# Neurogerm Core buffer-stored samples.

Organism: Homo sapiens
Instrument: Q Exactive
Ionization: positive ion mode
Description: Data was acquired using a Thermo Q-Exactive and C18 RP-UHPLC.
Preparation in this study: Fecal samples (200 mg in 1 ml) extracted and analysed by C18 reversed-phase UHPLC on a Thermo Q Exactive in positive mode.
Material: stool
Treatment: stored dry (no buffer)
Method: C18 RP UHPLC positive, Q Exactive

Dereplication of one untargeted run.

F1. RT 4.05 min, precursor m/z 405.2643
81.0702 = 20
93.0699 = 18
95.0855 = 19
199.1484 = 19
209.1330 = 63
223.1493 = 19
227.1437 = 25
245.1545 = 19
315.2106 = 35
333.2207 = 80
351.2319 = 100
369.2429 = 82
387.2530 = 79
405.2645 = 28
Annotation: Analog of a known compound (CC(CCC(=O)O)C1CCC2C3C(=O)C(O)C4CC(O)CCC4(C)C3CCC12C); mass difference -2.0157, -H2. That gives C24H36O5 ([M+H]+). Treat the relationship as a lead only.
Peak formulas, by exact mass: 405.2645 = precursor; 387.2530 = C24H35O4+ loss of H2O; 369.2429 = C24H33O3+ loss of 2 H2O; 351.2319 = C24H31O2+ loss of 3 H2O; 333.2207 = C24H29O+ loss of H8O4; 315.2106 = C24H27+ loss of H10O5; 227.1437 = C16H19O+; 209.1330 = C16H17+; 199.1484 = C15H19+; 95.0855 = C7H11+; 93.0699 = C7H9+; 81.0702 = C6H9+

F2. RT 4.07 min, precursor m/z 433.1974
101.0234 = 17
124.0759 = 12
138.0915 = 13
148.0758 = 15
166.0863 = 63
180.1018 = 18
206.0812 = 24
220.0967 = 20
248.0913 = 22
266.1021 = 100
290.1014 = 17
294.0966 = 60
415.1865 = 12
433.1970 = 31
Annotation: The ion is C22H29N2O7+.
Peak formulas, by exact mass: 433.1970 = precursor; 415.1865 = C22H27N2O6+ loss of H2O; 294.0966 = C14H16NO6+; 290.1014 = C15H16NO5+; 266.1021 = C13H16NO5+; 248.0913 = C13H14NO4+; 220.0967 = C12H14NO3+; 206.0812 = C11H12NO3+; 180.1018 = C10H14NO2+; 166.0863 = C9H12NO2+; 148.0758 = C9H10NO+; 138.0915 = C8H12NO+; 124.0759 = C7H10NO+; 101.0234 = C4H5O3+

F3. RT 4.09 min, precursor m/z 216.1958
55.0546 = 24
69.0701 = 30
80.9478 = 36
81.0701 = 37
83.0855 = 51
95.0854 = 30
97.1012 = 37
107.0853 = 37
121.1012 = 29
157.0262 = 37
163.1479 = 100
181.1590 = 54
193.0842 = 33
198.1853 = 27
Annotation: The ion is C12H26NO2+.
Peak formulas, by exact mass: 198.1853 = C12H24NO+ loss of H2O; 181.1590 = C12H21O+ loss of H2O + NH3; 163.1479 = C12H19+ loss of 2 H2O + NH3; 121.1012 = C9H13+ loss of C3H13NO2; 107.0853 = C8H11+; 97.1012 = C7H13+; 95.0854 = C7H11+; 83.0855 = C6H11+; 81.0701 = C6H9+; 69.0701 = C5H9+; 55.0546 = C4H7+
Ranked candidates for C12H25NO2 [M+H]+: 12-hydroxydodecanamide, NC(=O)CCCCCCCCCCCO (0.15); 3-hydroxydodecanamide, CCCCCCCCCC(O)CC(N)=O (0.07); something else (0.78)

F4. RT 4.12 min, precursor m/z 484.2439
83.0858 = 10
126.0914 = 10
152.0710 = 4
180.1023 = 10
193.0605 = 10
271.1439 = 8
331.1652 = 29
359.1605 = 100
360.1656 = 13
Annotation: The ion is C26H34N3O6+. Class: Tetrapyrroles and derivatives.
Peak formulas, by exact mass: 359.1605 = C19H23N2O5+; 331.1652 = C18H23N2O4+; 271.1439 = C16H19N2O2+; 193.0605 = C9H9N2O3+; 180.1023 = C10H14NO2+; 152.0710 = C8H10NO2+; 126.0914 = C7H12NO+; 83.0858 = C6H11+

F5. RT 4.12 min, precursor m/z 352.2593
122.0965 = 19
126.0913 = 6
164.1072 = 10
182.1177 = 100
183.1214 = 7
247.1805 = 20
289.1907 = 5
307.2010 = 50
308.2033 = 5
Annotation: Ion formula probably C19H34N3O3+.
Peak formulas, by exact mass: 307.2010 = C17H27N2O3+ loss of C2H7N; 289.1907 = C17H25N2O2+ loss of C2H9NO; 247.1805 = C15H23N2O+; 182.1177 = C10H16NO2+; 164.1072 = C10H14NO+; 126.0913 = C7H12NO+; 122.0965 = C8H12N+

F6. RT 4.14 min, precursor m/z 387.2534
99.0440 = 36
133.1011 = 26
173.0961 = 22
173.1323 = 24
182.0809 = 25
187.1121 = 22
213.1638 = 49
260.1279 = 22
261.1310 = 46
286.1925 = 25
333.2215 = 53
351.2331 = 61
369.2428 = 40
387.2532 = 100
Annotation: The ion is C24H35O4+. Class: Steroids and steroid derivatives.
Peak formulas, by exact mass: 387.2532 = precursor; 369.2428 = C24H33O3+ loss of H2O; 351.2331 = C24H31O2+ loss of 2 H2O; 333.2215 = C24H29O+ loss of 3 H2O; 286.1925 = C19H26O2+•; 213.1638 = C16H21+; 187.1121 = C13H15O+; 173.1323 = C13H17+; 173.0961 = C12H13O+; 133.1011 = C10H13+; 99.0440 = C5H7O2+

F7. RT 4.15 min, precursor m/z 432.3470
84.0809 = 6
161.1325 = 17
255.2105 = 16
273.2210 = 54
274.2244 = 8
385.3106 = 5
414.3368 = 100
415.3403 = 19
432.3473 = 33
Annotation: Level 3: related to the [M+H]+ ion of 22,26-Imino-5alpha-cholestan-3beta,16beta-diol, CC1CCC(C(C)C2C(O)CC3C4CCC5CC(O)CCC5(C)C4CCC32C)NC1, with +O -H2 (+13.9793 Da). So [M+H]+ of C27H45NO3. The scaffold is a hypothesis.
Peak formulas, by exact mass: 432.3473 = precursor; 414.3368 = C27H44NO2+ loss of H2O; 273.2210 = C19H29O+; 255.2105 = C19H27+; 161.1325 = C12H17+

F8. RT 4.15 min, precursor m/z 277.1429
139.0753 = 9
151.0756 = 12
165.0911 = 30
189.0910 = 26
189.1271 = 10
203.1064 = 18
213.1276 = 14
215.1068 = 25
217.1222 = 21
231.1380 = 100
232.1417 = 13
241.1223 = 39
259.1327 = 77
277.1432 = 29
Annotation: C16H21O4+; most likely C16H20O4 as [M+H]+. No structure assigned.
Peak formulas, by exact mass: 277.1432 = precursor; 259.1327 = C16H19O3+ loss of H2O; 241.1223 = C16H17O2+ loss of 2 H2O; 231.1380 = C15H19O2+ loss of CH2O2; 217.1222 = C14H17O2+ loss of C2H4O2; 215.1068 = C14H15O2+ loss of C2H6O2; 213.1276 = C15H17O+ loss of CH2O2 + H2O; 203.1064 = C13H15O2+ loss of C3H6O2; 189.1271 = C13H17O+ loss of C3H4O3; 189.0910 = C12H13O2+ loss of C4H8O2; 165.0911 = C10H13O2+; 151.0756 = C9H11O2+; 139.0753 = C8H11O2+
Ranked candidates: CC1=C(C)C(=O)C(CCC2(C)CCC(=O)O2)=C(C)C1=O as [M+H]+ (0.21); CC(=CCC1=C(C)C(=O)C(C)=C(C)C1=O)CCC(=O)O as [M+H]+ (0.16); Tocopheronic acid, CC1=C(C)C(=O)C(CCC(C)(O)CCC(=O)O)=C(C)C1=O as [M+H-H2O]+ (0.07); something else (0.56)

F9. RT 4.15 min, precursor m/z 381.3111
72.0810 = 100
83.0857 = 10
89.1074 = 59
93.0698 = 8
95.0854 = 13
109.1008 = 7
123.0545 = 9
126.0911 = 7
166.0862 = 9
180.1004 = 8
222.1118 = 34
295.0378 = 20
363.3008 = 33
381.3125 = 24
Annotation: Ion formula probably C22H41N2O3+.
Peak formulas, by exact mass: 381.3125 = precursor; 363.3008 = C22H39N2O2+ loss of H2O; 166.0862 = C9H12NO2+; 126.0911 = C7H12NO+; 123.0545 = C6H7N2O+; 109.1008 = C8H13+; 95.0854 = C7H11+; 93.0698 = C7H9+; 89.1074 = C4H13N2+; 83.0857 = C6H11+; 72.0810 = C4H10N+

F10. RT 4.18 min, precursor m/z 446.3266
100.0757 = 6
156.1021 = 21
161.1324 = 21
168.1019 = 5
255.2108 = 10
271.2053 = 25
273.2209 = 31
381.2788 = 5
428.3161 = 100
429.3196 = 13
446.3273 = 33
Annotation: The ion is C27H44NO4+. Class: Steroids and steroid derivatives.
Peak formulas, by exact mass: 446.3273 = precursor; 428.3161 = C27H42NO3+ loss of H2O; 381.2788 = C26H37O2+ loss of CH7NO2; 273.2209 = C19H29O+; 271.2053 = C19H27O+; 255.2108 = C19H27+; 168.1019 = C9H14NO2+; 161.1324 = C12H17+; 156.1021 = C8H14NO2+; 100.0757 = C5H10NO+

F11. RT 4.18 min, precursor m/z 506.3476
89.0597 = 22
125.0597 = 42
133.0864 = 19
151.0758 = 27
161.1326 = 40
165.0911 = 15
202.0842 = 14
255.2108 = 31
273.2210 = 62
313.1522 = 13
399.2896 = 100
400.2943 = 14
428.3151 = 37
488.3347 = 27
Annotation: Ion formula probably C29H48NO6+. Another ion of the same compound would help confirm this.
Peak formulas, by exact mass: 428.3151 = C27H42NO3+ loss of C2H6O3; 399.2896 = C26H39O3+; 313.1522 = C15H23NO6+•; 273.2210 = C19H29O+; 255.2108 = C19H27+; 165.0911 = C10H13O2+; 161.1326 = C12H17+; 151.0758 = C9H11O2+; 125.0597 = C7H9O2+

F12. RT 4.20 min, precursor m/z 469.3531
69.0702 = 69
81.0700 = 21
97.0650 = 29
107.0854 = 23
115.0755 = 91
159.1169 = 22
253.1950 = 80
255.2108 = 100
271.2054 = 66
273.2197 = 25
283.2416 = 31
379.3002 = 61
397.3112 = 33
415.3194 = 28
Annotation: C27H49O6+; most likely C27H48O6 as [M+H]+. No structure assigned. Class: Steroids and steroid derivatives.
Peak formulas, by exact mass: 415.3194 = C27H43O3+ loss of 3 H2O; 397.3112 = C27H41O2+ loss of H8O4; 379.3002 = C27H39O+ loss of H10O5; 255.2108 = C19H27+; 253.1950 = C19H25+; 159.1169 = C12H15+; 115.0755 = C6H11O2+; 107.0854 = C8H11+; 97.0650 = C6H9O+; 81.0700 = C6H9+; 69.0702 = C5H9+

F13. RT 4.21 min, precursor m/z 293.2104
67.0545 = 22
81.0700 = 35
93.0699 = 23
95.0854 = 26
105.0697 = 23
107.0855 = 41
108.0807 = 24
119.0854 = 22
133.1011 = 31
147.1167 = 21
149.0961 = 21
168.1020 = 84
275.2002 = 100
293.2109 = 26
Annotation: The ion is C18H29O3+.
Peak formulas, by exact mass: 293.2109 = precursor; 275.2002 = C18H27O2+ loss of H2O; 149.0961 = C10H13O+; 147.1167 = C11H15+; 133.1011 = C10H13+; 119.0854 = C9H11+; 107.0855 = C8H11+; 105.0697 = C8H9+; 95.0854 = C7H11+; 93.0699 = C7H9+; 81.0700 = C6H9+; 67.0545 = C5H7+

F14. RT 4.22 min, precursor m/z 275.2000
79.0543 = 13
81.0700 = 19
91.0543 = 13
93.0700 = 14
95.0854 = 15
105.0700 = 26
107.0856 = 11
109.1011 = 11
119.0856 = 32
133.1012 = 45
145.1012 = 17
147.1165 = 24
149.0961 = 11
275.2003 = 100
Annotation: The ion is C18H27O2+. Class: Fatty Acyls. Possibly an in-source product of F13.
Peak formulas, by exact mass: 275.2003 = precursor; 149.0961 = C10H13O+; 147.1165 = C11H15+; 145.1012 = C11H13+; 133.1012 = C10H13+; 119.0856 = C9H11+; 109.1011 = C8H13+; 107.0856 = C8H11+; 105.0700 = C8H9+; 95.0854 = C7H11+; 93.0700 = C7H9+; 91.0543 = C7H7+; 81.0700 = C6H9+; 79.0543 = C6H7+

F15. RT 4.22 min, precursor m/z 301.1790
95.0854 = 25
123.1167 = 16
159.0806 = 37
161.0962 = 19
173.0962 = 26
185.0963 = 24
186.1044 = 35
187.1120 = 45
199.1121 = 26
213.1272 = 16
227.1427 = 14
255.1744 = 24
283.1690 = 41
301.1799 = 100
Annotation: The ion is C19H25O3+.
Peak formulas, by exact mass: 301.1799 = precursor; 283.1690 = C19H23O2+ loss of H2O; 255.1744 = C18H23O+ loss of CH2O2; 227.1427 = C16H19O+ loss of C3H6O2; 213.1272 = C15H17O+ loss of C4H8O2; 199.1121 = C14H15O+; 187.1120 = C13H15O+; 186.1044 = C13H14O+•; 185.0963 = C13H13O+; 173.0962 = C12H13O+; 161.0962 = C11H13O+; 159.0806 = C11H11O+; 123.1167 = C9H15+; 95.0854 = C7H11+

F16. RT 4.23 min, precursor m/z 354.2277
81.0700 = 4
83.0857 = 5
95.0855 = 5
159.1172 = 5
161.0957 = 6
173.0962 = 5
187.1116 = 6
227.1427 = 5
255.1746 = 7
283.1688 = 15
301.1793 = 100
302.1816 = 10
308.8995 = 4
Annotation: C19H32NO5+; most likely C19H28O5 as [M+NH4]+. No structure assigned.
Peak formulas, by exact mass: 301.1793 = C19H25O3+ loss of 2 H2O + NH3; 283.1688 = C19H23O2+ loss of H9NO3; 255.1746 = C18H23O+ loss of CH9NO4; 227.1427 = C16H19O+; 187.1116 = C13H15O+; 173.0962 = C12H13O+; 161.0957 = C11H13O+; 159.1172 = C12H15+; 95.0855 = C7H11+; 83.0857 = C6H11+; 81.0700 = C6H9+

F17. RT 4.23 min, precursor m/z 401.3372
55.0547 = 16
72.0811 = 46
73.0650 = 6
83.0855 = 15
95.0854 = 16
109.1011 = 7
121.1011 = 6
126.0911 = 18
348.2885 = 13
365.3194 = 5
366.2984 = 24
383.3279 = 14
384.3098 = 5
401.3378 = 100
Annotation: C22H45N2O4+; most likely C22H44N2O4 as [M+H]+. No structure assigned.
Peak formulas, by exact mass: 401.3378 = precursor; 384.3098 = C22H42NO4+ loss of NH3; 383.3279 = C22H43N2O3+ loss of H2O; 348.2885 = C22H38NO2+ loss of 2 H2O + NH3; 126.0911 = C7H12NO+; 121.1011 = C9H13+; 109.1011 = C8H13+; 95.0854 = C7H11+; 83.0855 = C6H11+; 73.0650 = C4H9O+; 72.0811 = C4H10N+; 55.0547 = C4H7+

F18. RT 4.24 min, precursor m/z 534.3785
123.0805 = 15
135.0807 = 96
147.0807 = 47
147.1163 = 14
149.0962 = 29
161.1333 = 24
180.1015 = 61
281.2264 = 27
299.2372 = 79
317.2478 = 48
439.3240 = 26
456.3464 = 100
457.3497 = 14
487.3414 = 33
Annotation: Ion formula probably C31H52NO6+.
Peak formulas, by exact mass: 487.3414 = C30H47O5+ loss of CH5NO; 456.3464 = C29H46NO3+ loss of C2H6O3; 317.2478 = C21H33O2+; 299.2372 = C21H31O+; 281.2264 = C21H29+; 180.1015 = C10H14NO2+; 161.1333 = C12H17+; 149.0962 = C10H13O+; 147.1163 = C11H15+; 147.0807 = C10H11O+; 135.0807 = C9H11O+; 123.0805 = C8H11O+
Ranked candidates for C31H51NO6 [M+H]+: CC(=O)OC1CCC2(C)C(CCC3C2CCC2(C)C3CC(OC(C)=O)C2C(C)(O)C2NCC(C)CC2O)C1 (in silico) (0.14); something else (0.86)

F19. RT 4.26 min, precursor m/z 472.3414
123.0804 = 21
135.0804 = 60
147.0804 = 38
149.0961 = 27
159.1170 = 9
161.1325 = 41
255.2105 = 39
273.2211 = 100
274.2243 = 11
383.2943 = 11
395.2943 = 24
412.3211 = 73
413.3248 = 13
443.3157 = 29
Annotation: The ion is C29H46NO4+.
Peak formulas, by exact mass: 443.3157 = C28H43O4+ loss of CH3N; 412.3211 = C27H42NO2+ loss of C2H4O2; 395.2943 = C27H39O2+ loss of C2H7NO2; 383.2943 = C26H39O2+ loss of C3H7NO2; 273.2211 = C19H29O+; 255.2105 = C19H27+; 161.1325 = C12H17+; 159.1170 = C12H15+; 149.0961 = C10H13O+; 147.0804 = C10H11O+; 135.0804 = C9H11O+; 123.0804 = C8H11O+

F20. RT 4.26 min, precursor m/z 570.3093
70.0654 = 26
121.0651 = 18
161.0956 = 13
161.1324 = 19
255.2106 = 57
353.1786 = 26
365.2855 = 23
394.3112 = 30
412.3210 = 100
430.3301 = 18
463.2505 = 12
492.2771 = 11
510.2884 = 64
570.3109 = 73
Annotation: C29H48NO8S+; most likely C29H47NO8S as [M+H]+. No structure assigned. Class: Steroids and steroid derivatives.
Peak formulas, by exact mass: 570.3109 = precursor; 510.2884 = C27H44NO6S+ loss of C2H4O2; 492.2771 = C27H42NO5S+ loss of C2H6O3; 463.2505 = C26H39O5S+; 430.3301 = C27H44NO3+; 412.3210 = C27H42NO2+; 394.3112 = C27H40NO+; 365.2855 = C26H37O+; 353.1786 = C19H29O4S+; 255.2106 = C19H27+; 161.1324 = C12H17+; 161.0956 = C11H13O+; 121.0651 = C8H9O+; 70.0654 = C4H8N+

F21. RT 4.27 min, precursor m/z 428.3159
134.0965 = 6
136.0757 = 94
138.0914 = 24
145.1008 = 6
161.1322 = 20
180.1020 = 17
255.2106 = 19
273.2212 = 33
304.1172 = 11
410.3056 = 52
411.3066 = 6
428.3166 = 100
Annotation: The ion is C27H42NO3+.
Peak formulas, by exact mass: 428.3166 = precursor; 410.3056 = C27H40NO2+ loss of H2O; 273.2212 = C19H29O+; 255.2106 = C19H27+; 180.1020 = C10H14NO2+; 161.1322 = C12H17+; 145.1008 = C11H13+; 138.0914 = C8H12NO+; 136.0757 = C8H10NO+; 134.0965 = C9H12N+

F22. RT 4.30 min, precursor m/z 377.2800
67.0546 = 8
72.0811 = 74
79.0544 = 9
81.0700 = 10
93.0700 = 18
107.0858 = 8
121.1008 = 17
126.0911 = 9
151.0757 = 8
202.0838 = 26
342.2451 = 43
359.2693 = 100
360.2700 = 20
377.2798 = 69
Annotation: C22H37N2O3+; most likely C22H36N2O3 as [M+H]+. No structure assigned.
Peak formulas, by exact mass: 377.2798 = precursor; 359.2693 = C22H35N2O2+ loss of H2O; 151.0757 = C9H11O2+; 126.0911 = C7H12NO+; 121.1008 = C9H13+; 107.0858 = C8H11+; 93.0700 = C7H9+; 81.0700 = C6H9+; 79.0544 = C6H7+; 72.0811 = C4H10N+; 67.0546 = C5H7+

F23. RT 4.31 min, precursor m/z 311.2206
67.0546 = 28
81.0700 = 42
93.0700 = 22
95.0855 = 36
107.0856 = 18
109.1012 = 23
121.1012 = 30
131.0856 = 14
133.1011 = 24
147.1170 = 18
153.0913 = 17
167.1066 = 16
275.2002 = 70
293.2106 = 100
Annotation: The ion is C18H31O4+.
Peak formulas, by exact mass: 293.2106 = C18H29O3+ loss of H2O; 275.2002 = C18H27O2+ loss of 2 H2O; 167.1066 = C10H15O2+; 153.0913 = C9H13O2+; 147.1170 = C11H15+; 133.1011 = C10H13+; 131.0856 = C10H11+; 121.1012 = C9H13+; 109.1012 = C8H13+; 107.0856 = C8H11+; 95.0855 = C7H11+; 93.0700 = C7H9+; 81.0700 = C6H9+; 67.0546 = C5H7+

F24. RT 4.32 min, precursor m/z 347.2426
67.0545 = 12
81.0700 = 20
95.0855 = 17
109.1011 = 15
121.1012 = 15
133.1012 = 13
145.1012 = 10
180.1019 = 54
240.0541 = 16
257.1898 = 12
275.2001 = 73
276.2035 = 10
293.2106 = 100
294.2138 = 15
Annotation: C18H35O6+; most likely C18H34O6 as [M+H]+. No structure assigned.
Peak formulas, by exact mass: 293.2106 = C18H29O3+ loss of 3 H2O; 275.2001 = C18H27O2+ loss of H8O4; 257.1898 = C18H25O+ loss of H10O5; 145.1012 = C11H13+; 133.1012 = C10H13+; 121.1012 = C9H13+; 109.1011 = C8H13+; 95.0855 = C7H11+; 81.0700 = C6H9+; 67.0545 = C5H7+
Ranked candidates for C18H34O6 [M+H]+: Phloionic acid, O=C(O)CCCCCCCC(O)C(O)CCCCCCCC(=O)O (0.37); 13-(2,3-dihydroxycyclopentyl)-6,7-dihydroxytridecanoic acid, O=C(O)CCCCC(O)C(O)CCCCCCC1CCC(O)C1O (0.05); something else (0.58)

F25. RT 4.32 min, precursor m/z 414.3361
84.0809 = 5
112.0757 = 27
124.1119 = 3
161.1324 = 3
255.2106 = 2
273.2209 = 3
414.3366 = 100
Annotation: C27H44NO2+; most likely C27H43NO2 as [M+H]+. No structure assigned.
Peak formulas, by exact mass: 414.3366 = precursor; 273.2209 = C19H29O+; 255.2106 = C19H27+; 161.1324 = C12H17+; 124.1119 = C8H14N+; 112.0757 = C6H10NO+; 84.0809 = C5H10N+
Ranked candidates for C27H43NO2 [M+H]+: CC1C=CC2(NC1)OC1CC3C4CCC5CC(O)CCC5(C)C4CCC3(C)C1C2C (in silico) (0.11); CC1CNC2=C(C1)OC1CC3C4CCC5CC(O)CCC5(C)C4CCC3(C)C1C2C (0.06); CC1CN=C(C(C)C2CCC3C4CCC5CC(O)CCC5(C)C4CCC23C)C(=O)C1 (0.05); something else (0.78)

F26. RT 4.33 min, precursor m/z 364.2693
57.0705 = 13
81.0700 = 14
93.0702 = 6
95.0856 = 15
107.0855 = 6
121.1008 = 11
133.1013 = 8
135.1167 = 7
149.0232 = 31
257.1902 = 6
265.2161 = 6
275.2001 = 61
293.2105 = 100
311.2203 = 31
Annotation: C18H38NO6+; most likely C18H34O6 as [M+NH4]+. No structure assigned. Class: Fatty Acyls.
Peak formulas, by exact mass: 311.2203 = C18H31O4+ loss of 2 H2O + NH3; 293.2105 = C18H29O3+ loss of H9NO3; 275.2001 = C18H27O2+ loss of H11NO4; 265.2161 = C17H29O2+ loss of CH9NO4; 135.1167 = C10H15+; 133.1013 = C10H13+; 121.1008 = C9H13+; 107.0855 = C8H11+; 95.0856 = C7H11+; 93.0702 = C7H9+; 81.0700 = C6H9+; 57.0705 = C4H9+
Ranked candidates for C18H34O6 [M+NH4]+: Phloionic acid, O=C(O)CCCCCCCC(O)C(O)CCCCCCCC(=O)O (0.30); something else (0.70)

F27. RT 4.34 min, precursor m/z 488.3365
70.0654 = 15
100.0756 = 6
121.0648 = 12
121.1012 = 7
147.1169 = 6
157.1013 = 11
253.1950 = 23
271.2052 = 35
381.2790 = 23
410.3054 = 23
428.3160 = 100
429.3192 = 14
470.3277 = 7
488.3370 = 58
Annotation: The ion is C29H46NO5+. Class: Steroids and steroid derivatives.
Peak formulas, by exact mass: 488.3370 = precursor; 470.3277 = C29H44NO4+ loss of H2O; 428.3160 = C27H42NO3+ loss of C2H4O2; 410.3054 = C27H40NO2+ loss of C2H6O3; 381.2790 = C26H37O2+; 271.2052 = C19H27O+; 253.1950 = C19H25+; 157.1013 = C12H13+; 147.1169 = C11H15+; 121.1012 = C9H13+; 121.0648 = C8H9O+; 100.0756 = C5H10NO+; 70.0654 = C4H8N+

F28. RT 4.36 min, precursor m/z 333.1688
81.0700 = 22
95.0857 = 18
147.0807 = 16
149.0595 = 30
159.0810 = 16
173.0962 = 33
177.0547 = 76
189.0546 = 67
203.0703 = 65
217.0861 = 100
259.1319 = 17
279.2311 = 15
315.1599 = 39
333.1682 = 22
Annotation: Ion formula probably C19H25O5+.
Peak formulas, by exact mass: 333.1682 = precursor; 315.1599 = C19H23O4+ loss of H2O; 259.1319 = C16H19O3+ loss of C3H6O2; 217.0861 = C13H13O3+; 203.0703 = C12H11O3+; 189.0546 = C11H9O3+; 177.0547 = C10H9O3+; 173.0962 = C12H13O+; 159.0810 = C11H11O+; 149.0595 = C9H9O2+; 147.0807 = C10H11O+; 95.0857 = C7H11+; 81.0700 = C6H9+

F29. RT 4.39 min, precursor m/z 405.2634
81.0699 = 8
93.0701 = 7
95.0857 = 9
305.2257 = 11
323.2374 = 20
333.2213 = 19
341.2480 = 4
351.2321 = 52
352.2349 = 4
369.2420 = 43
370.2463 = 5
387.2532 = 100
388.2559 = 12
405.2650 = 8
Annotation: C24H37O5+; most likely C24H36O5 as [M+H]+. No structure assigned. Class: Steroids and steroid derivatives.
Peak formulas, by exact mass: 405.2650 = precursor; 387.2532 = C24H35O4+ loss of H2O; 369.2420 = C24H33O3+ loss of 2 H2O; 351.2321 = C24H31O2+ loss of 3 H2O; 341.2480 = C23H33O2+ loss of CH2O2 + H2O; 333.2213 = C24H29O+ loss of H8O4; 323.2374 = C23H31O+ loss of CH6O4; 305.2257 = C23H29+; 95.0857 = C7H11+; 93.0701 = C7H9+; 81.0699 = C6H9+
Ranked candidates for C24H36O5 [M+H]+: 12alpha-hydroxy-3,7-diketocholanic acid, CC(CCC(=O)O)C1CCC2C3C(=O)CC4CC(=O)CCC4(C)C3CC(O)C12C (0.15); 3alpha,12alpha-Dihydroxy-6-oxo-5beta-chol-7-en-24-oic Acid, CC(CCC(=O)O)C1CCC2C3=CC(=O)C4CC(O)CCC4(C)C3CC(O)C21C (0.09); 6,7-diketolithocholic acid, CC(CCC(=O)O)C1CCC2C3C(=O)C(=O)C4CC(O)CCC4(C)C3CCC12C (0.04); 3alpha-Hydroxy-1,7-dioxo-5beta-cholan-24-oic Acid, CC(CCC(=O)O)C1CCC2C3C(=O)CC4CC(O)CC(=O)C4(C)C3CCC12C (0.04); 2beta,3beta-Dihydroxy-6-oxo-5alpha-chol-7-en-24-oic acid, CC(CCC(=O)O)C1CCC2C3=CC(=O)C4CC(O)C(O)CC4(C)C3CCC21C (0.03); something else (0.65)

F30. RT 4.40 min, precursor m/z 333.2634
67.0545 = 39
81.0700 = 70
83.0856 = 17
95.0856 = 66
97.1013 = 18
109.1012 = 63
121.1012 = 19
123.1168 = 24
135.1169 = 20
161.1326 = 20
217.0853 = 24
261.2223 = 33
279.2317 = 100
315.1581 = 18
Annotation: Level 3: related to the [M+H]+ ion of 13,14-dihydro Prostaglandin F1-alpha, CCCCCC(O)CCC1C(O)CC(O)C1CCCCCCC(=O)O, with -C2H2 (-26.0157 Da). Formula C18H36O5, [M+H]+. Suggests C2H2 fewer. Treat the relationship as a lead only.
Peak formulas, by exact mass: 279.2317 = C18H31O2+ loss of 3 H2O; 261.2223 = C18H29O+ loss of H8O4; 161.1326 = C12H17+; 135.1169 = C10H15+; 123.1168 = C9H15+; 121.1012 = C9H13+; 109.1012 = C8H13+; 97.1013 = C7H13+; 95.0856 = C7H11+; 83.0856 = C6H11+; 81.0700 = C6H9+; 67.0545 = C5H7+

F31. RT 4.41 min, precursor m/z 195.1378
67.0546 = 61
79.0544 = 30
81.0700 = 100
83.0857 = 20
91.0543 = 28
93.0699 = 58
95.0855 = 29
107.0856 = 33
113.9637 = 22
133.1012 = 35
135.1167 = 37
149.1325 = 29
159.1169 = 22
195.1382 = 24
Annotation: The ion is C12H19O2+.
Peak formulas, by exact mass: 195.1382 = precursor; 159.1169 = C12H15+ loss of 2 H2O; 149.1325 = C11H17+ loss of CH2O2; 135.1167 = C10H15+ loss of C2H4O2; 133.1012 = C10H13+ loss of C2H6O2; 107.0856 = C8H11+ loss of C4H8O2; 95.0855 = C7H11+; 93.0699 = C7H9+; 91.0543 = C7H7+; 83.0857 = C6H11+; 81.0700 = C6H9+; 79.0544 = C6H7+; 67.0546 = C5H7+

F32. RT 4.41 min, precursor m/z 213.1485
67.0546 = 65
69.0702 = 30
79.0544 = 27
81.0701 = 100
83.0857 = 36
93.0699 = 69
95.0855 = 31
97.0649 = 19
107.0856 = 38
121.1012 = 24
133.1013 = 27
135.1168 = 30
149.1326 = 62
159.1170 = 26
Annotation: The ion is C12H21O3+.
Peak formulas, by exact mass: 159.1170 = C12H15+ loss of 3 H2O; 149.1326 = C11H17+ loss of CH2O2 + H2O; 135.1168 = C10H15+ loss of C2H6O3; 133.1013 = C10H13+ loss of C2H8O3; 121.1012 = C9H13+ loss of C3H8O3; 107.0856 = C8H11+; 97.0649 = C6H9O+; 95.0855 = C7H11+; 93.0699 = C7H9+; 83.0857 = C6H11+; 81.0701 = C6H9+; 79.0544 = C6H7+; 69.0702 = C5H9+; 67.0546 = C5H7+

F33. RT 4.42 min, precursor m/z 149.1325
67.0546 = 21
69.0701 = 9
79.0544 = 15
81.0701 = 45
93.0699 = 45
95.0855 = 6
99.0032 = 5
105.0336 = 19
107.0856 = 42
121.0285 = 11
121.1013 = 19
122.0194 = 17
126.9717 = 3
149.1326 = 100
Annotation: The ion is C11H17+. May be an in-source fragment of F31.
Peak formulas, by exact mass: 149.1326 = precursor; 121.1013 = C9H13+ loss of C2H4; 107.0856 = C8H11+ loss of C3H6; 95.0855 = C7H11+ loss of C4H6; 93.0699 = C7H9+ loss of C4H8; 81.0701 = C6H9+ loss of C5H8; 79.0544 = C6H7+ loss of C5H10; 69.0701 = C5H9+ loss of C6H8; 67.0546 = C5H7+ loss of C6H10
